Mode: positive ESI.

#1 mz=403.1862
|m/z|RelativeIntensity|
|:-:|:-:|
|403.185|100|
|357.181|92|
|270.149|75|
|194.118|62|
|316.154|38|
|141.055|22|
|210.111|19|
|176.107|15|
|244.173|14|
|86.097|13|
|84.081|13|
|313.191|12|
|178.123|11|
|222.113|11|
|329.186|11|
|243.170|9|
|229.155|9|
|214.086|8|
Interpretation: Formula C21H26N2O6 ([M+H]+), rings plus double bonds: 10. No structure assigned. RT = 3.8 min.
Peaks:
403.185 C21H27N2O6+ precursor
357.181 C20H25N2O4+ (CH2O2 lost)
329.186 C19H25N2O3+ (C2H2O3 lost)
316.154 C18H22NO4+ (C3H5NO2 lost)
313.191 C19H25N2O2+ (C2H2O4 lost)
270.149 C17H20NO2+
229.155 C11H21N2O3+
222.113 C12H16NO3+
214.086 C13H12NO2+
194.118 C11H16NO2+
178.123 C11H16NO+
176.107 C11H14NO+
141.055 C7H9O3+
86.097 C5H12N+
84.081 C5H10N+

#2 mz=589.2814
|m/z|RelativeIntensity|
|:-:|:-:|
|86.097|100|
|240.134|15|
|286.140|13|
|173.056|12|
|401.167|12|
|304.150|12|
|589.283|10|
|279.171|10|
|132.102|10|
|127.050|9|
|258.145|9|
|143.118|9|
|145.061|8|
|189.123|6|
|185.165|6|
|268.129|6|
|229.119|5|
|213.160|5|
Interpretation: Ion C24H41N6O11+, likely [M+H]+ of C24H40N6O11; structure open. (p = 0.94). RT = 3.6 min.
Peaks:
589.283 C24H41N6O11+ precursor
401.167 C16H25N4O8+
304.150 C12H22N3O6+
286.140 C12H20N3O5+
279.171 C15H23N2O3+
268.129 C12H18N3O4+
258.145 C11H20N3O4+
240.134 C11H18N3O3+
213.160 C11H21N2O2+
189.123 C8H17N2O3+
185.165 C10H21N2O+
173.056 C6H9N2O4+
145.061 C5H9N2O3+
143.118 C7H15N2O+
132.102 C6H14NO2+
127.050 C5H7N2O2+
86.097 C5H12N+

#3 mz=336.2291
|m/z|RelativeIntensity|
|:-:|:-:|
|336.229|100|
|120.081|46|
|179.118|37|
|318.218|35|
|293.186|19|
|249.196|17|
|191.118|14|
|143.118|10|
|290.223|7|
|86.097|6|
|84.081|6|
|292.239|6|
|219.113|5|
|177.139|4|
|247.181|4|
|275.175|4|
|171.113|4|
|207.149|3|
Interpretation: Ion C18H30N3O3+, likely [M+H]+ of C18H29N3O3; structure open. (p = 0.72). RT = 3.6 min.
Peaks:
336.229 C18H30N3O3+ precursor
318.218 C18H28N3O2+ (H2O lost)
293.186 C16H25N2O3+ (C2H5N lost)
292.239 C17H30N3O+ (CO2 lost)
290.223 C17H28N3O+ (CH2O2 lost)
275.175 C16H23N2O2+ (C2H7NO lost)
249.196 C15H25N2O+ (C3H5NO2 lost)
247.181 C15H23N2O+ (C3H7NO2 lost)
219.113 C12H15N2O2+
207.149 C12H19N2O+
191.118 C11H15N2O+
179.118 C10H15N2O+
177.139 C11H17N2+
171.113 C8H15N2O2+
143.118 C7H15N2O+
120.081 C8H10N+
86.097 C5H12N+
84.081 C5H10N+

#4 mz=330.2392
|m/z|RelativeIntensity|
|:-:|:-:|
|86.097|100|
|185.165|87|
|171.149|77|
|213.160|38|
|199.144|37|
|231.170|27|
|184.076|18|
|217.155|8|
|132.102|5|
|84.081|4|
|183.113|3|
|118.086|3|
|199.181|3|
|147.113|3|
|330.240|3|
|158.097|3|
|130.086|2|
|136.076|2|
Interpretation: Ion C16H32N3O4+, likely [M+H]+ of C16H31N3O4; structure open. (p = 0.97). RT = 3.8 min.
Peaks:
330.240 C16H32N3O4+ precursor
231.170 C11H23N2O3+ (C5H9NO lost)
217.155 C10H21N2O3+
213.160 C11H21N2O2+
199.144 C10H19N2O2+
185.165 C10H21N2O+
171.149 C9H19N2O+
132.102 C6H14NO2+
86.097 C5H12N+
84.081 C5H10N+
Possible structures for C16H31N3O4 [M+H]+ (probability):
0.08 Leu-Val-Val, CC(C)CC(N)C(=O)NC(C(=O)NC(C(=O)O)C(C)C)C(C)C
0.04 Ile-Val-Val, CCC(C)C(N)C(=O)NC(C(=O)NC(C(=O)O)C(C)C)C(C)C
0.88 something else

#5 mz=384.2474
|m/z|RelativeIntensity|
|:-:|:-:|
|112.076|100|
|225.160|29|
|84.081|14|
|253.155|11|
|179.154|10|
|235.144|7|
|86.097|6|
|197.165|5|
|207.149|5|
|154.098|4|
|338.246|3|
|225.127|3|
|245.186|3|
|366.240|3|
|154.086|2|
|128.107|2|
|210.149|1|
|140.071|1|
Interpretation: Ion C19H34N3O5+, likely [M+H]+ of C19H33N3O5; structure open. Likely class: Carboxylic acids and derivatives. (p = 0.96). RT = 3.7 min.
Peaks:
253.155 C13H21N2O3+
235.144 C13H19N2O2+
225.160 C12H21N2O2+
207.149 C12H19N2O+
197.165 C11H21N2O+
179.154 C11H19N2+
154.098 C7H12N3O+
112.076 C6H10NO+
86.097 C5H12N+
84.081 C5H10N+

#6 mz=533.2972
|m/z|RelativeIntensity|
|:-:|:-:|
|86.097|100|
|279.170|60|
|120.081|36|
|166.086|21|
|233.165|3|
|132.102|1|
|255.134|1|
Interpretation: The ion is C27H41N4O7+. (p = 0.91). RT = 3.6 min.
Peaks:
279.170 C15H23N2O3+
166.086 C9H12NO2+
120.081 C8H10N+
86.097 C5H12N+

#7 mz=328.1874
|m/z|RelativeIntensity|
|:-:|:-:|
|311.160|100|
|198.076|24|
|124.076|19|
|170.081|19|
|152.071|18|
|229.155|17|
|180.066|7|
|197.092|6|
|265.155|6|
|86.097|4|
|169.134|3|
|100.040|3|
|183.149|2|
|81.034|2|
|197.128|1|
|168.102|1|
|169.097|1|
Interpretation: The ion is C15H26N3O5+. (p = 0.92). RT = 3.6 min.
Peaks:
311.160 C15H23N2O5+ (NH3 lost)
265.155 C14H21N2O3+ (CH5NO2 lost)
229.155 C11H21N2O3+ (C4H5NO2 lost)
198.076 C9H12NO4+
197.092 C9H13N2O3+
180.066 C9H10NO3+
170.081 C8H12NO3+
152.071 C8H10NO2+
124.076 C7H10NO+
86.097 C5H12N+

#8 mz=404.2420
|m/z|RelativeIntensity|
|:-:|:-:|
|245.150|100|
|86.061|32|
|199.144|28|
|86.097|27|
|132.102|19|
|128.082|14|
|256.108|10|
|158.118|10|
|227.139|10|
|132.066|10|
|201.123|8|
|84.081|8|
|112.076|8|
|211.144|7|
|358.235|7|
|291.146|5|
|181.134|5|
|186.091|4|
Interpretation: Ion C18H34N3O7+, likely [M+H]+ of C18H33N3O7; structure open. (p = 0.94). RT = 3.6 min.
Peaks:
358.235 C17H32N3O5+ (CH2O2 lost)
245.150 C11H21N2O4+
227.139 C11H19N2O3+
211.144 C11H19N2O2+
201.123 C9H17N2O3+
199.144 C10H19N2O2+
186.091 C12H12NO+
181.134 C10H17N2O+
158.118 C8H16NO2+
132.102 C6H14NO2+
132.066 C5H10NO3+
128.082 C5H10N3O+
112.076 C6H10NO+
86.097 C5H12N+
86.061 C4H8NO+
84.081 C5H10N+

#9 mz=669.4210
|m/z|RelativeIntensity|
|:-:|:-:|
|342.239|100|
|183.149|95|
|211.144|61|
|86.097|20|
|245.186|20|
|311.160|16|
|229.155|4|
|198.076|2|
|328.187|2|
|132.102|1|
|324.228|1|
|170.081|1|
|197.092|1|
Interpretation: No confident match or formula. RT = 3.6 min

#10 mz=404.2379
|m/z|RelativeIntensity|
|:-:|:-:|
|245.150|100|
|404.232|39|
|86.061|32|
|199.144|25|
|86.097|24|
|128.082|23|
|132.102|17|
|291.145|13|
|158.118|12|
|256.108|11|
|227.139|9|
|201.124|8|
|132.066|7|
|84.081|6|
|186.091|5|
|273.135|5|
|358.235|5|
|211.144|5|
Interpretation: Ion C18H34N3O7+, likely [M+H]+ of C18H33N3O7; structure open. (p = 0.94). RT = 3.6 min.
Peaks:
358.235 C17H32N3O5+ (CH2O2 lost)
291.145 C13H23O7+
273.135 C13H21O6+
245.150 C11H21N2O4+
227.139 C11H19N2O3+
211.144 C11H19N2O2+
201.124 C9H17N2O3+
199.144 C10H19N2O2+
186.091 C12H12NO+
158.118 C8H16NO2+
132.102 C6H14NO2+
132.066 C5H10NO3+
128.082 C5H10N3O+
86.097 C5H12N+
86.061 C4H8NO+
84.081 C5H10N+

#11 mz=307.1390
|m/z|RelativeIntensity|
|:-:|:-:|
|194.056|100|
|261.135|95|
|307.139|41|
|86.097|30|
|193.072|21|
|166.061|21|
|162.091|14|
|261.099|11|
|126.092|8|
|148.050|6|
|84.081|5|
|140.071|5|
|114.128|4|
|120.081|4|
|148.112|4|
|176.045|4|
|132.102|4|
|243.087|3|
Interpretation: Ion C14H19N4O4+, likely [M+H]+ of C14H18N4O4; structure open. Likely class: Carboxylic acids and derivatives. (p = 0.92). RT = 3.8 min.
Peaks:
307.139 C14H19N4O4+ precursor
261.135 C13H17N4O2+ (CH2O2 lost)
261.099 C12H13N4O3+ (C2H6O lost)
194.056 C8H8N3O3+
193.072 C8H9N4O2+
166.061 C7H8N3O2+
162.091 C10H12NO+
148.050 C7H6N3O+
140.071 C7H10NO2+
126.092 C7H12NO+
86.097 C5H12N+
84.081 C5H10N+
Possible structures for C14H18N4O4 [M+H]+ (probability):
0.14 CCC(C)C(NC(=O)c1cc(C)c2c(=O)[nH][nH]c2n1)C(=O)O (in silico)
0.86 something else

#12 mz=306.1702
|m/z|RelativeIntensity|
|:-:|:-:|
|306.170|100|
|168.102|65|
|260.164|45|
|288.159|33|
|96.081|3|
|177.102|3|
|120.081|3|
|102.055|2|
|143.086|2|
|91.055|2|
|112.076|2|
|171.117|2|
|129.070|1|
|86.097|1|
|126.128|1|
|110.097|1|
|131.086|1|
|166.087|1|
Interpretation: Ion C17H24NO4+, likely [M+H]+ of C17H23NO4; structure open. (p = 0.91). RT = 3.6 min.
Peaks:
306.170 C17H24NO4+ precursor
288.159 C17H22NO3+ (H2O lost)
260.164 C16H22NO2+ (CH2O2 lost)
168.102 C9H14NO2+
120.081 C8H10N+
96.081 C6H10N+

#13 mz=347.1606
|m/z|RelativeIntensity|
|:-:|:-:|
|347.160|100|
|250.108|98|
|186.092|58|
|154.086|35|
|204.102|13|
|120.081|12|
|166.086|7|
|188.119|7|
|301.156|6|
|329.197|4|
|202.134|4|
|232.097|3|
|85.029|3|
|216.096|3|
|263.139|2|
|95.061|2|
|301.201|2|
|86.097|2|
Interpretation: Ion C18H23N2O5+, likely [M+H]+ of C18H22N2O5; structure open. Likely class: Carboxylic acids and derivatives. (p = 0.86). RT = 3.6 min.
Peaks:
347.160 C18H23N2O5+ precursor
301.156 C17H21N2O3+ (CH2O2 lost)
250.108 C13H16NO4+ (C5H7NO lost)
204.102 C12H14NO2+
186.092 C12H12NO+
166.086 C9H12NO2+
154.086 C8H12NO2+
120.081 C8H10N+

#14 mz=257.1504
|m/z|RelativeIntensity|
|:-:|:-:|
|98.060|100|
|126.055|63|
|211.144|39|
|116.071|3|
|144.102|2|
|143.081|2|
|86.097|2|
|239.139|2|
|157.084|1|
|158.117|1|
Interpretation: Ion C12H21N2O4+, likely [M+H]+ of C12H20N2O4; structure open. Likely class: Carboxylic acids and derivatives. (p = 0.91). RT = 3.7 min.
Peaks:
211.144 C11H19N2O2+ (CH2O2 lost)
126.055 C6H8NO2+
98.060 C5H8NO+
Possible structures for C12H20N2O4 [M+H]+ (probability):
0.16 CCC(C)C(NC(=O)CN1CCCC1=O)C(=O)O
0.12 CCC(C)C(NC(=O)C1CCCN1C=O)C(=O)O (in silico)
0.72 something else

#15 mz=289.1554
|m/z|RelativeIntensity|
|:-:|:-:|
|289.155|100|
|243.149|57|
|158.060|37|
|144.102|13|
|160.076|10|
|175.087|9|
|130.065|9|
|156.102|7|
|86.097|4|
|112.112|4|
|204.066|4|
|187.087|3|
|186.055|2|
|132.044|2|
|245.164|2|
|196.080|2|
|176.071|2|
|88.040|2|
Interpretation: Ion C16H21N2O3+, likely [M+H]+ of C16H20N2O3; structure open. (p = 0.82). RT = 3.7 min.
Peaks:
289.155 C16H21N2O3+ precursor
243.149 C15H19N2O+ (CH2O2 lost)
204.066 C11H10NO3+ (C5H11N lost)
187.087 C11H11N2O+
175.087 C10H11N2O+
160.076 C10H10NO+
158.060 C10H8NO+
156.102 C8H14NO2+
144.102 C7H14NO2+
130.065 C9H8N+
112.112 C7H14N+
86.097 C5H12N+

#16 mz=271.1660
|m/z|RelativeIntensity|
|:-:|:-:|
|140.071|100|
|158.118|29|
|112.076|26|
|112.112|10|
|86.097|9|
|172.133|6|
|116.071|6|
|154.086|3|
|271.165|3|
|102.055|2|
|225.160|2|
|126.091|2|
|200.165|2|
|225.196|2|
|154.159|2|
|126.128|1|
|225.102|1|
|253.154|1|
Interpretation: The ion is C13H23N2O4+. (p = 1.00). RT = 3.7 min.
Peaks:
271.165 C13H23N2O4+ precursor
172.133 C9H18NO2+ (C4H5NO2 lost)
158.118 C8H16NO2+
140.071 C7H10NO2+
116.071 C5H10NO2+
112.112 C7H14N+
112.076 C6H10NO+
86.097 C5H12N+

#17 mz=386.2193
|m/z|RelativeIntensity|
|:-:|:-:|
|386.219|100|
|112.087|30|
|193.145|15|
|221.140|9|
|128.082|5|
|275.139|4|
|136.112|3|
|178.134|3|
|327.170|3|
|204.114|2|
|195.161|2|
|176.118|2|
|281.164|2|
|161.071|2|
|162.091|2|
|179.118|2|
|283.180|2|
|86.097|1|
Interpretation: Ion C20H28N5O3+, likely [M+H]+ of C20H27N5O3; structure open. (p = 0.75). RT = 3.8 min.
Peaks:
386.219 C20H28N5O3+ precursor
327.170 C19H23N2O3+ (CH5N3 lost)
283.180 C18H23N2O+
281.164 C18H21N2O+
275.139 C15H19N2O3+
204.114 C11H14N3O+
195.161 C10H19N4+
193.145 C10H17N4+
179.118 C10H15N2O+
178.134 C10H16N3+
176.118 C10H14N3+
162.091 C10H12NO+
161.071 C9H9N2O+
136.112 C9H14N+
128.082 C5H10N3O+
112.087 C5H10N3+
86.097 C5H12N+

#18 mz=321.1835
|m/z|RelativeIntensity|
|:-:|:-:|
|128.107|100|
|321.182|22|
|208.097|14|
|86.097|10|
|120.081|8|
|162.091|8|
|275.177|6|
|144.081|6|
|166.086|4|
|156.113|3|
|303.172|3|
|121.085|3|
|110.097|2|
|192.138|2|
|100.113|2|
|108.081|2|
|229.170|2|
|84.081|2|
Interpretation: Ion C17H25N2O4+, likely [M+H]+ of C17H24N2O4; structure open. Likely class: Carboxylic acids and derivatives. (p = 0.94). RT = 3.8 min.
Peaks:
321.182 C17H25N2O4+ precursor
275.177 C16H23N2O2+ (CH2O2 lost)
208.097 C11H14NO3+
162.091 C10H12NO+
144.081 C10H10N+
128.107 C7H14NO+
120.081 C8H10N+
86.097 C5H12N+
Possible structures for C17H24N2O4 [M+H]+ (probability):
0.14 CC(=O)NC(CC(C)C)C(=O)NC(Cc1ccccc1)C(=O)O
0.86 something else

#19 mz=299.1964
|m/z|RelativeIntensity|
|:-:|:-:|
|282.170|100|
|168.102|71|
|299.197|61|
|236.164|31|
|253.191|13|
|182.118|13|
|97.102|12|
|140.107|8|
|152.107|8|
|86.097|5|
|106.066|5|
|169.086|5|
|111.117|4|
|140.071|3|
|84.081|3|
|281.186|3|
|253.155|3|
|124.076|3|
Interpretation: Ion C15H27N2O4+, likely [M+H]+ of C15H26N2O4; structure open. Likely class: Carboxylic acids and derivatives. (p = 0.72). RT = 3.5 min.
Peaks:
299.197 C15H27N2O4+ precursor
282.170 C15H24NO4+ (NH3 lost)
253.191 C14H25N2O2+ (CH2O2 lost)
236.164 C14H22NO2+ (CH5NO2 lost)
182.118 C10H16NO2+
169.086 C9H13O3+
168.102 C9H14NO2+
152.107 C9H14NO+
140.107 C8H14NO+
111.117 C8H15+
106.066 C7H8N+
97.102 C7H13+
86.097 C5H12N+

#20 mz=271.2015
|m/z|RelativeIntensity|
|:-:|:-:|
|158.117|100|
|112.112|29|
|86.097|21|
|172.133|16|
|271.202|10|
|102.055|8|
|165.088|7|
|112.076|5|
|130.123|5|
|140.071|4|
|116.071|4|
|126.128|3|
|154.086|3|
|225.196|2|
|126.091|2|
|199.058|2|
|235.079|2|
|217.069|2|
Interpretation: Ion C14H27N2O3+, likely [M+H]+ of C14H26N2O3; structure open. Likely class: Carboxylic acids and derivatives. (p = 0.95). RT = 3.6 min.
Peaks:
271.202 C14H27N2O3+ precursor
172.133 C9H18NO2+ (C5H9NO lost)
158.117 C8H16NO2+
130.123 C7H16NO+
112.112 C7H14N+
112.076 C6H10NO+
102.055 C4H8NO2+
86.097 C5H12N+
Possible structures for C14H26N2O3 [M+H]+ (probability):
0.45 CC(C)CC(NC(C)C(=O)NC1CCCC1)C(=O)O
0.19 CC(C)CC(NC(C)C(=O)N1CCCCC1)C(=O)O
0.36 something else

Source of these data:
Organism or sample type: Alteromonas
MS platform: Q Exactive
Extract: PPL SPE, not acidified
Genotype: wild type
Medium: iron-supplemented medium
Project: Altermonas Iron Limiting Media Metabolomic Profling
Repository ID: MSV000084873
